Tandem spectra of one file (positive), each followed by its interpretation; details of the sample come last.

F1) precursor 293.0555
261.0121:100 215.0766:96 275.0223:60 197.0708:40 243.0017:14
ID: No annotation. Elutes at 2.3 min.

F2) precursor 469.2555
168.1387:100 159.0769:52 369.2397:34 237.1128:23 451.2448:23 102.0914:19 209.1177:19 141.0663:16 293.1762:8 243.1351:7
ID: Level 4: C23H36N2O8 | [M+H]+. Elutes at 3.3 min.
Annotated peaks: 102.0914 C5H12NO+; 141.0663 C6H9N2O2+; 159.0769 C6H11N2O3+; 168.1387 C10H18NO+; 209.1177 C12H17O3+; 237.1128 C13H17O4+; 243.1351 C11H19N2O4+; 293.1762 C17H25O4+; 369.2397 C19H33N2O5+; 451.2448 C23H35N2O7+ (H2O lost)

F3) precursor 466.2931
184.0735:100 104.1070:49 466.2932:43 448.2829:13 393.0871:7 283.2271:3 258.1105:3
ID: Fragments are those of a lysophosphatidylcholine. Mass fits LPC 14:1, C22H44NO7P, as [M+H]+. Elutes at 5.1 min.
Annotated peaks: 104.1070 C5H14NO+; 184.0735 C5H15NO4P+; 448.2829 C22H43NO6P+ (H2O lost); 466.2932 C22H45NO7P+ (precursor)

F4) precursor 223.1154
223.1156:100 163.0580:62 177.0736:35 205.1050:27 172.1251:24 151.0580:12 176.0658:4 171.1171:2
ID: Ion formula C13H19OS+; adduct and structure open. Elutes at 3.9 min.
Annotated peaks: 151.0580 C9H11S+ (C4H8O lost); 163.0580 C10H11S+ (C3H8O lost); 172.1251 C13H16+•; 177.0736 C11H13S+ (C2H6O lost); 205.1050 C13H17S+ (H2O lost); 223.1156 C13H19OS+ (precursor)

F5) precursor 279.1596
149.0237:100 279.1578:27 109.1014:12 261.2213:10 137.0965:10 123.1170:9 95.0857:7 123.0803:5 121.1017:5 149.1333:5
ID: Ion C16H23O4+, likely [M+H]+ of C16H22O4; structure open. Elutes at 4.8 min.
Annotated peaks: 95.0857 C7H11+; 109.1014 C8H13+; 121.1017 C9H13+; 123.0803 C8H11O+; 123.1170 C9H15+; 137.0965 C9H13O+; 149.0237 C8H5O3+; 149.1333 C11H17+; 279.1578 C16H23O4+ (precursor)
Structure candidates for C16H22O4 [M+H]+, most likely first: Dibutyl phthalate, CCCCOC(=O)c1ccccc1C(=O)OCCCC, p=0.30; Diisobutyl phthalate, CC(C)COC(=O)c1ccccc1C(=O)OCC(C)C, p=0.07; MEHP, CCCCC(CC)COC(=O)c1ccccc1C(=O)O, p=0.06; Octyl hydrogen phthalate, CCCCCCCCOC(=O)c1ccccc1C(=O)O, p=0.05; not listed, p=0.52

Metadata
Organism or sample type: Homo sapiens
Mass spectrometer: LTQ Velos ETD
This injection: material: cerebrospinal fluid; clinical group: reference population (no known metabolic disease); method: lipidomics LC-MS/MS positive mode
Data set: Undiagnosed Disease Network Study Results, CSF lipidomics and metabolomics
